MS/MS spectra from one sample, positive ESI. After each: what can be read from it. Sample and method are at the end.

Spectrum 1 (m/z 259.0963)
259.0962 100 C15H15O4+ precursor
229.0493 32 C13H9O4+ (C2H6 lost)
227.0705 11 C14H11O3+ (CH4O lost)
205.0481 8 C11H9O4+ (C4H6 lost)
201.0544 7 C12H9O3+ (C3H6O lost)
189.0541 6 C11H9O3+ (C4H6O lost)
244.0729 5 C14H12O4+•
217.0506 5
230.0537 4
213.0545 4 C13H9O3+ (C2H6O lost)
203.0316 3
161.0602 2
228.0749 2
243.0644 2 C14H11O4+ (CH4 lost)
173.0590 2 C11H9O2+ (C4H6O2 lost)
217.0883 2
177.0533 2 C10H9O3+ (C5H6O lost)
231.0612 2
202.0574 1
218.0505 1
199.0726 1
175.0346 1
Ion C15H15O4+, likely [M+H]+ of C15H14O4; structure open. Likely class: Coumarins and derivatives. (p = 0.91). tR 7.2 min.
Ranked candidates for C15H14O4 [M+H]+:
Xanthoxyletin, COc1c2c(cc3oc(=O)ccc13)OC(C)(C)C=C2, p=0.24
5-Methoxyseselin, COc1cc2c(c3oc(=O)ccc13)C=CC(C)(C)O2, p=0.07
something else, p=0.69

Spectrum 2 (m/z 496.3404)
496.3398 100 C24H51NO7P+ precursor
184.0729 86 C5H15NO4P+
104.1065 41 C5H14NO+
124.9995 13 C2H6O4P+
478.3236 11
265.0871 6
86.0975 6
105.1098 6
185.0800 5 C9H13O4+
251.0670 5 C9H16O6P+
493.1705 5
337.2757 4
166.0628 4 C5H13NO3P+
236.1475 4
224.1445 4
269.0859 3
127.0361 3
252.0687 3
494.1678 3
254.1241 3
267.0940 3
314.2836 3
[M+H]+ of LPC 16:0, C24H50NO7P (rule-based lipid annotation). The spectrum gives chain length, not branching or attachment site. tR 7.3 min.

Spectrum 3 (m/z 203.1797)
203.1799 100 C15H23+ precursor
147.1173 29 C11H15+ (C4H8 lost)
121.1013 20 C9H13+ (C6H10 lost)
95.0868 18
161.0977 17
105.0694 15 C8H9+ (C7H14 lost)
119.0859 14 C9H11+ (C6H12 lost)
109.1010 13 C8H13+ (C7H10 lost)
93.0691 12 C7H9+
161.1329 9 C12H17+ (C3H6 lost)
133.1038 9
178.0583 8
135.1171 7 C10H15+ (C5H8 lost)
107.0865 7
149.1331 6
96.0893 5
81.0695 4 C6H9+
134.1031 4
123.1193 4
121.0682 4
120.0907 4
201.1679 4
The ion is C15H23+. (p = 0.99). tR 7.4 min.
Ranked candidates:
b-Caryophyllene oxide, C=C1CCC2OC2(C)CCC2C1CC2(C)C as [M+H-H2O]+, p=0.26
C=C1CCC(C(C)C)=CC2C1CCC2(C)O as [M+H-H2O]+, p=0.05
C=C1C=C2CCC(C(=C)C)CC2(C)CC1 as [M+H]+, p=0.04
something else, p=0.65

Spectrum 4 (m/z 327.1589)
327.1595 100 C20H23O4+ precursor
239.0701 23 C15H11O3+ (C5H12O lost)
271.0966 22 C16H15O4+ (C4H8 lost)
285.1126 14
297.1110 13 C18H17O4+ (C2H6 lost)
255.0657 11
259.0950 8 C15H15O4+ (C5H8 lost)
241.0486 7 C14H9O4+ (C6H14 lost)
253.0836 7
155.0858 6 C12H11+
286.1145 4
211.0762 4
269.1184 4
215.0737 3
243.0568 3
227.0694 3 C14H11O3+
241.0860 3 C15H13O3+ (C5H10O lost)
256.0713 3
272.1036 2 C16H16O4+•
257.0789 2 C15H13O4+ (C5H10 lost)
228.0763 2
298.1279 2
Ion C20H23O4+, likely [M+H]+ of C20H22O4; structure open. (p = 0.95). tR 7.4 min.
Ranked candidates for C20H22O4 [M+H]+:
Dentatin, C=CC(C)(C)c1c2c(c(OC)c3ccc(=O)oc13)C=CC(C)(C)O2, p=0.29
C=CC(C)(C)c1c(OC)c2c(c3ccc(=O)oc13)OC(C)(C)C=C2, p=0.17
something else, p=0.54

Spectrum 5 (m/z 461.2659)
335.2579 100 C21H35O3+
336.2627 23
459.3310 16
183.0407 12 C5H12O5P+
155.0105 7 C3H8O5P+
201.0541 7 C12H9O3+
95.0861 6 C7H11+
337.2631 6
107.0844 5 C8H11+
81.0701 4
109.1003 3
261.2166 3
443.2593 3
98.9847 3
133.1045 2
161.1321 2
127.0140 2
149.1311 2
Ion C23H42O7P+, likely [M+H]+ of C23H41O7P; structure open. Likely class: Glycerophospholipids. (p = 0.98). tR 7.5 min.
Ranked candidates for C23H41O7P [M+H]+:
CCC=CCC=CCC=CCCCCCCCC(=O)OCC(O)COP(=O)(O)OCC, p=0.44
CCC=CCC=CCC=CCCCCCCCC(=O)OC(CO)COP(=O)(O)OCC (in silico), p=0.04
something else, p=0.52

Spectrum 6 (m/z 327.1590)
327.1599 100 C20H23O4+ precursor
285.1107 19 C17H17O4+ (C3H6 lost)
271.0965 18 C16H15O4+ (C4H8 lost)
297.1104 15 C18H17O4+ (C2H6 lost)
239.0711 12
241.0496 8 C14H9O4+ (C6H14 lost)
253.0842 7 C16H13O3+ (C4H10O lost)
259.0977 6
255.0625 6
217.0495 5 C12H9O4+
203.0360 4
213.0540 3 C13H9O3+
240.0693 3
298.1108 3
211.0753 3 C14H11O2+
183.0815 3
155.0880 2
270.0878 2 C16H14O4+•
215.0709 2
81.0690 2 C6H9+
272.0995 2
185.0560 2
Ion C20H23O4+, likely [M+H]+ of C20H22O4; structure open. (p = 0.97). tR 7.5 min.
Ranked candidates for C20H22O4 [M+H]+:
Dentatin, C=CC(C)(C)c1c2c(c(OC)c3ccc(=O)oc13)C=CC(C)(C)O2, p=0.29
C=CC(C)(C)c1c(OC)c2c(c3ccc(=O)oc13)OC(C)(C)C=C2, p=0.17
something else, p=0.54

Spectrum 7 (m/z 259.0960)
259.0961 100 C15H15O4+ precursor
229.0496 23 C13H9O4+ (C2H6 lost)
227.0697 11 C14H11O3+ (CH4O lost)
205.0489 8 C11H9O4+ (C4H6 lost)
201.0536 8 C12H9O3+ (C3H6O lost)
217.0479 7 C12H9O4+ (C3H6 lost)
244.0717 5 C14H12O4+•
189.0555 5
213.0554 4
230.0519 4
202.0255 3 C11H6O4+•
177.0544 3 C10H9O3+ (C5H6O lost)
243.0641 2 C14H11O4+ (CH4 lost)
241.0840 2
226.0623 2
228.0734 2
171.0834 1
203.0323 1 C11H7O4+ (C4H8 lost)
231.1048 1
215.0687 1 C13H11O3+ (C2H4O lost)
155.0461 1
202.0566 1
The ion is C15H15O4+. Likely class: Coumarins and derivatives. (p = 1.00). tR 7.8 min.

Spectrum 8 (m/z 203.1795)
203.1796 100 C15H23+ precursor
147.1157 41 C11H15+ (C4H8 lost)
121.1015 22 C9H13+ (C6H10 lost)
109.0999 21 C8H13+ (C7H10 lost)
95.0859 16 C7H11+
119.0862 12
105.0701 11 C8H9+ (C7H14 lost)
93.0693 8 C7H9+
193.0668 7
148.1162 6
201.0768 6
149.1326 5 C11H17+ (C4H6 lost)
128.1507 5
182.0566 5
117.0723 5
82.0657 5
123.1182 5
150.0338 5
178.0529 5
107.0851 4 C8H11+ (C7H12 lost)
130.0361 4
159.0347 4
The ion is C15H23+. (p = 1.00). tR 7.8 min.

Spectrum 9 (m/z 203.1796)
203.1802 100 C15H23+ precursor
133.1011 23 C10H13+ (C5H10 lost)
147.1170 22 C11H15+ (C4H8 lost)
119.0859 16 C9H11+ (C6H12 lost)
109.1008 13 C8H13+ (C7H10 lost)
161.1316 13 C12H17+ (C3H6 lost)
95.0857 12 C7H11+
107.0849 10 C8H11+ (C7H12 lost)
121.1020 9
81.0693 7 C6H9+
105.0685 7
91.0536 6 C7H7+
148.1195 6
175.1495 5
123.1166 4 C9H15+ (C6H8 lost)
83.0866 4
134.1036 3
135.1195 3
97.0995 3
96.0879 2
120.0888 2
149.1375 2
The ion is C15H23+. (p = 1.00). tR 7.9 min.

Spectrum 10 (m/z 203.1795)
203.1798 100 C15H23+ precursor
147.1168 33 C11H15+ (C4H8 lost)
119.0853 22 C9H11+ (C6H12 lost)
133.1013 15 C10H13+ (C5H10 lost)
95.0850 13 C7H11+
161.1318 12 C12H17+ (C3H6 lost)
105.0692 12 C8H9+ (C7H14 lost)
109.1012 10 C8H13+ (C7H10 lost)
107.0842 9 C8H11+ (C7H12 lost)
81.0691 9 C6H9+
121.1016 8 C9H13+ (C6H10 lost)
123.1157 6 C9H15+ (C6H8 lost)
175.1489 6
148.1207 4
134.1041 3
135.1180 3
160.1249 3
91.0547 2 C7H7+
145.1010 2 C11H13+ (C4H10 lost)
93.0693 2 C7H9+
110.1061 2
122.1030 2
The ion is C15H23+. (p = 1.00). tR 7.9 min.

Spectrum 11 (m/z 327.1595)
327.1595 100 C20H23O4+ precursor
271.0954 24 C16H15O4+ (C4H8 lost)
239.0702 22 C15H11O3+ (C5H12O lost)
297.1112 18 C18H17O4+ (C2H6 lost)
285.1126 15
241.0493 10 C14H9O4+ (C6H14 lost)
259.0970 9
255.0642 9 C15H11O4+ (C5H12 lost)
253.0860 7 C16H13O3+ (C4H10O lost)
211.0775 6
240.0745 5
217.0503 4
227.0692 4 C14H11O3+
243.0637 4 C14H11O4+ (C6H12 lost)
225.0900 4 C15H13O2+
183.0796 4 C13H11O+
229.0493 4 C13H9O4+ (C7H14 lost)
213.0599 3
286.1148 3
273.1064 3
296.1380 3
272.1017 3
Ion C20H23O4+, likely [M+H]+ of C20H22O4; structure open. (p = 0.98). tR 7.9 min.
Ranked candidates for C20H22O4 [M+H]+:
Dentatin, C=CC(C)(C)c1c2c(c(OC)c3ccc(=O)oc13)C=CC(C)(C)O2, p=0.29
C=CC(C)(C)c1c(OC)c2c(c3ccc(=O)oc13)OC(C)(C)C=C2, p=0.17
something else, p=0.54

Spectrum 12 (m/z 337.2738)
337.2737 100 C21H37O3+ precursor
95.0845 20 C7H11+
335.2560 13
81.0696 12 C6H9+
83.0848 6 C6H11+
121.1007 4 C9H13+
98.1040 4
133.1011 4 C10H13+
335.1964 4
79.0547 4 C6H7+
159.1159 3 C12H15+
93.0673 3
109.1009 3 C8H13+
151.1105 3 C10H15O+
263.2454 3
261.2255 3
229.0867 2
83.0483 2 C5H7O+
105.0683 2
264.2540 2
91.0525 2
147.1166 2 C11H15+
The ion is C21H37O3+. (p = 0.97). tR 8.1 min.

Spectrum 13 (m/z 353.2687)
261.2215 100 C18H29O+ (C3H8O3 lost)
353.2697 72 C21H37O4+ precursor
243.2134 20
81.0693 19 C6H9+
121.1010 17 C9H13+
109.1011 17 C8H13+
135.1160 15 C10H15+
262.2242 13
133.1019 12
335.2576 11 C21H35O3+ (H2O lost)
163.1452 10
173.1329 10 C13H17+
159.1168 9 C12H15+
149.1300 9
107.0837 8
145.1046 7
137.1326 6 C10H17+
161.1335 6
93.0673 5
95.0827 5
187.1448 5
119.0845 5 C9H11+
Lipid MG 18:3 (C21H36O4, [M+H]+), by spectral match. Compound class: monoacylglycerol. tR 8.2 min.

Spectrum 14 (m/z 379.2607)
379.2610 100 C24H36NaO2+ precursor
217.1192 24 C12H18NaO2+
377.2652 19
313.1429 5
218.1215 2
257.0825 1
314.1420 1
259.0964 1
229.0826 1
243.1038 1
219.1302 1
175.0409 1
376.8124 1
203.0321 1
The ion is C24H36NaO2+. This ion alone may not settle the call. (p = 0.98). tR 8.6 min.

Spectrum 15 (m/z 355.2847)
263.2363 100 C18H31O+ (C3H8O3 lost)
245.2274 81
337.2736 70 C21H37O3+ (H2O lost)
123.1167 27 C9H15+
95.0854 27 C7H11+
81.0703 23 C6H9+
264.2419 21
161.1329 17 C12H17+
109.1005 16 C8H13+
149.1351 14
151.1458 14
147.1185 14
93.0704 13 C7H9+
133.1009 12 C10H13+
331.3045 12
135.1175 12
175.1489 10
165.1273 10 C11H17O+
137.1317 10 C10H17+
338.2784 9
179.1788 9 C13H23+
119.0867 8
Ion C21H39O4+, likely [M+H]+ of C21H38O4; structure open. Likely class: Fatty Acyls. (p = 0.95). tR 8.7 min.

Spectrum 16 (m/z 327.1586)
327.1591 100 C20H23O4+ precursor
271.0969 20 C16H15O4+ (C4H8 lost)
297.1114 19 C18H17O4+ (C2H6 lost)
239.0699 16 C15H11O3+ (C5H12O lost)
285.1107 13 C17H17O4+ (C3H6 lost)
259.0973 9
241.0476 6
211.0776 4
255.0624 4
253.0855 4 C16H13O3+ (C4H10O lost)
227.0725 4
254.0919 4 C16H14O3+•
183.0815 4
213.0578 3
203.0299 3
272.1005 2
256.0717 2
298.1205 2
243.0670 2
223.0804 2
286.1144 2
229.0459 1
Ion C20H23O4+, likely [M+H]+ of C20H22O4; structure open. (p = 0.98). tR 8.7 min.
Ranked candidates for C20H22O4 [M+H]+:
Dentatin, C=CC(C)(C)c1c2c(c(OC)c3ccc(=O)oc13)C=CC(C)(C)O2, p=0.29
C=CC(C)(C)c1c(OC)c2c(c3ccc(=O)oc13)OC(C)(C)C=C2, p=0.17
something else, p=0.54

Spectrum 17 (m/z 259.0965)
259.0971 100 C15H15O4+ precursor
229.0494 19 C13H9O4+ (C2H6 lost)
227.0704 7 C14H11O3+ (CH4O lost)
205.0496 5 C11H9O4+ (C4H6 lost)
201.0542 4 C12H9O3+ (C3H6O lost)
189.0536 4 C11H9O3+ (C4H6O lost)
217.0474 4
244.0726 3 C14H12O4+•
230.0519 3
203.0336 2 C11H7O4+ (C4H8 lost)
213.0530 2 C13H9O3+ (C2H6O lost)
217.0898 2
202.0241 2
171.0809 2 C12H11O+ (C3H4O3 lost)
243.0645 1 C14H11O4+ (CH4 lost)
218.0520 1
231.0621 1
199.0727 1
173.0592 1 C11H9O2+ (C4H6O2 lost)
228.0716 1
184.0527 1
145.0624 1
The ion is C15H15O4+. Likely class: Coumarins and derivatives. (p = 1.00). tR 8.9 min.

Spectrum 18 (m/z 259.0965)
259.0966 100 C15H15O4+ precursor
229.0490 17 C13H9O4+ (C2H6 lost)
227.0704 7 C14H11O3+ (CH4O lost)
217.0481 6 C12H9O4+ (C3H6 lost)
205.0497 5 C11H9O4+ (C4H6 lost)
189.0542 4 C11H9O3+ (C4H6O lost)
244.0733 4 C14H12O4+•
201.0539 3 C12H9O3+ (C3H6O lost)
213.0536 2 C13H9O3+ (C2H6O lost)
230.0541 2
203.0339 2 C11H7O4+ (C4H8 lost)
243.0662 2
228.0724 1
161.0572 1
231.0985 1
184.0520 1
241.0862 1 C15H13O3+ (H2O lost)
217.0875 1
216.0786 1
177.0553 1
171.0817 1
202.0254 1
The ion is C15H15O4+. Likely class: Coumarins and derivatives. (p = 1.00). tR 8.9 min.

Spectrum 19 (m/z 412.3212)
412.3192 100
121.0641 90 C8H9O+
152.1073 41 C9H14NO+
95.0825 8
401.1179 7
330.2408 7 C21H32NO2+ (C6H10 lost)
410.3159 7
150.0923 7
288.1881 6
259.2091 5
93.0700 5 C7H9+
137.0954 5 C9H13O+
356.2582 5 C23H34NO2+ (C4H8 lost)
262.1824 4
81.0706 4
231.2106 4
147.1152 3
235.1427 3
135.1188 3
173.1271 3
119.0870 3
209.0743 3
The ion is C27H42NO2+. Likely class: Phenol ethers. (p = 1.00). tR 9.1 min.

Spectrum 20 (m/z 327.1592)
327.1585 100 C20H23O4+ precursor
239.0693 21 C15H11O3+ (C5H12O lost)
271.0965 20 C16H15O4+ (C4H8 lost)
285.1102 19 C17H17O4+ (C3H6 lost)
297.1111 17 C18H17O4+ (C2H6 lost)
241.0480 10 C14H9O4+ (C6H14 lost)
211.0755 8 C14H11O2+
253.0847 7 C16H13O3+ (C4H10O lost)
217.0494 7 C12H9O4+
203.0345 7
272.1004 7
298.1142 5
231.0604 4
259.0907 4
229.0493 4 C13H9O4+ (C7H14 lost)
256.0701 4
185.0591 4 C12H9O2+
228.0820 4
183.0791 3 C13H11O+
240.0812 3
227.0704 3 C14H11O3+
215.0719 3
Ion C20H23O4+, likely [M+H]+ of C20H22O4; structure open. (p = 0.97). tR 9.2 min.
Ranked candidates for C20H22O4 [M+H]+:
Dentatin, C=CC(C)(C)c1c2c(c(OC)c3ccc(=O)oc13)C=CC(C)(C)O2, p=0.29
C=CC(C)(C)c1c(OC)c2c(c3ccc(=O)oc13)OC(C)(C)C=C2, p=0.17
something else, p=0.54

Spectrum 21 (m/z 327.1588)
327.1594 100 C20H23O4+ precursor
239.0700 37 C15H11O3+ (C5H12O lost)
271.0948 37 C16H15O4+ (C4H8 lost)
285.1116 18 C17H17O4+ (C3H6 lost)
297.1112 16 C18H17O4+ (C2H6 lost)
255.0638 12 C15H11O4+ (C5H12 lost)
227.0716 11
241.0502 11
213.0536 9 C13H9O3+
229.0478 9 C13H9O4+ (C7H14 lost)
253.0903 8
217.0489 8 C12H9O4+
259.0944 7
183.0810 6
185.0580 5
228.0791 5
240.0719 4
273.1236 3
218.0536 3
243.1033 3
269.0842 3
203.0360 3
Ion C20H23O4+, likely [M+H]+ of C20H22O4; structure open. (p = 0.97). tR 9.2 min.
Ranked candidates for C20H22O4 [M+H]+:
Dentatin, C=CC(C)(C)c1c2c(c(OC)c3ccc(=O)oc13)C=CC(C)(C)O2, p=0.29
C=CC(C)(C)c1c(OC)c2c(c3ccc(=O)oc13)OC(C)(C)C=C2, p=0.17
something else, p=0.54

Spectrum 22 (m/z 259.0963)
259.0967 100 C15H15O4+ precursor
229.0486 19 C13H9O4+ (C2H6 lost)
227.0699 7 C14H11O3+ (CH4O lost)
205.0505 5
201.0546 4 C12H9O3+ (C3H6O lost)
217.0485 4 C12H9O4+ (C3H6 lost)
189.0543 4 C11H9O3+ (C4H6O lost)
213.0527 3
230.0540 2
243.0656 2 C14H11O4+ (CH4 lost)
244.0745 2
229.0870 2
177.0509 2
217.0871 2
228.0764 2
231.0995 1
202.0261 1
161.0580 1
173.0607 1
226.0621 1
206.0597 1
203.0702 1 C12H11O3+ (C3H4O lost)
Ion C15H15O4+, likely [M+H]+ of C15H14O4; structure open. Likely class: Coumarins and derivatives. (p = 0.91). tR 9.4 min.
Ranked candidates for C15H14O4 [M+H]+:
Xanthoxyletin, COc1c2c(cc3oc(=O)ccc13)OC(C)(C)C=C2, p=0.24
5-Methoxyseselin, COc1cc2c(c3oc(=O)ccc13)C=CC(C)(C)O2, p=0.07
something else, p=0.69

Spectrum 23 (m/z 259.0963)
259.0970 100 C15H15O4+ precursor
229.0491 19 C13H9O4+ (C2H6 lost)
227.0700 8 C14H11O3+ (CH4O lost)
205.0492 5 C11H9O4+ (C4H6 lost)
189.0552 5
201.0539 4 C12H9O3+ (C3H6O lost)
217.0476 4
244.0727 3 C14H12O4+•
213.0527 3
226.0601 2
230.0529 2
243.0647 2 C14H11O4+ (CH4 lost)
177.0542 2 C10H9O3+ (C5H6O lost)
217.0824 2
203.0340 2 C11H7O4+ (C4H8 lost)
228.0768 2
202.0274 2
173.0605 1
199.0754 1 C13H11O2+ (C2H4O2 lost)
161.0585 1 C10H9O2+ (C5H6O2 lost)
203.0673 1
232.0705 1
The ion is C15H15O4+. Likely class: Coumarins and derivatives. (p = 1.00). tR 9.5 min.

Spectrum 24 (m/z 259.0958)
259.0961 100 C15H15O4+ precursor
229.0483 14 C13H9O4+ (C2H6 lost)
227.0688 5 C14H11O3+ (CH4O lost)
205.0490 5 C11H9O4+ (C4H6 lost)
244.0720 4 C14H12O4+•
243.0655 3 C14H11O4+ (CH4 lost)
213.0550 3
189.0532 3 C11H9O3+ (C4H6O lost)
217.0499 2 C12H9O4+ (C3H6 lost)
230.0532 2
201.0524 2
226.0579 1
241.0856 1 C15H13O3+ (H2O lost)
202.0268 1
231.0662 1
228.0752 1
173.0587 1 C11H9O2+ (C4H6O2 lost)
217.0871 1
203.0693 1 C12H11O3+ (C3H4O lost)
149.0594 1 C9H9O2+
177.0519 1
229.0864 1
The ion is C15H15O4+. Likely class: Coumarins and derivatives. (p = 1.00). tR 9.5 min.

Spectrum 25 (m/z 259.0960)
259.0963 100 C15H15O4+ precursor
229.0495 17 C13H9O4+ (C2H6 lost)
227.0694 8 C14H11O3+ (CH4O lost)
217.0480 5 C12H9O4+ (C3H6 lost)
201.0548 5 C12H9O3+ (C3H6O lost)
189.0540 5 C11H9O3+ (C4H6O lost)
205.0502 5
244.0734 3
217.0848 3 C13H13O3+ (C2H2O lost)
213.0504 2
230.0533 2
161.0585 2 C10H9O2+ (C5H6O2 lost)
228.0728 2
243.0681 2
215.0700 1 C13H11O3+ (C2H4O lost)
177.0517 1
203.0659 1
202.0250 1
200.0540 1
193.0469 1
241.0888 1
231.0580 1
Ion C15H15O4+, likely [M+H]+ of C15H14O4; structure open. Likely class: Coumarins and derivatives. (p = 0.90). tR 9.5 min.
Ranked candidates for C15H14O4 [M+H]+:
Xanthoxyletin, COc1c2c(cc3oc(=O)ccc13)OC(C)(C)C=C2, p=0.24
5-Methoxyseselin, COc1cc2c(c3oc(=O)ccc13)C=CC(C)(C)O2, p=0.07
something else, p=0.69

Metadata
Organism: Citrus sinensis
Instrument: maXis 4G
Preparation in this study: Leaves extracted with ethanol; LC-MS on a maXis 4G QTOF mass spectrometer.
Material: leaf
Method: maXis 4G LC-MS
Extract: ethanol
Project: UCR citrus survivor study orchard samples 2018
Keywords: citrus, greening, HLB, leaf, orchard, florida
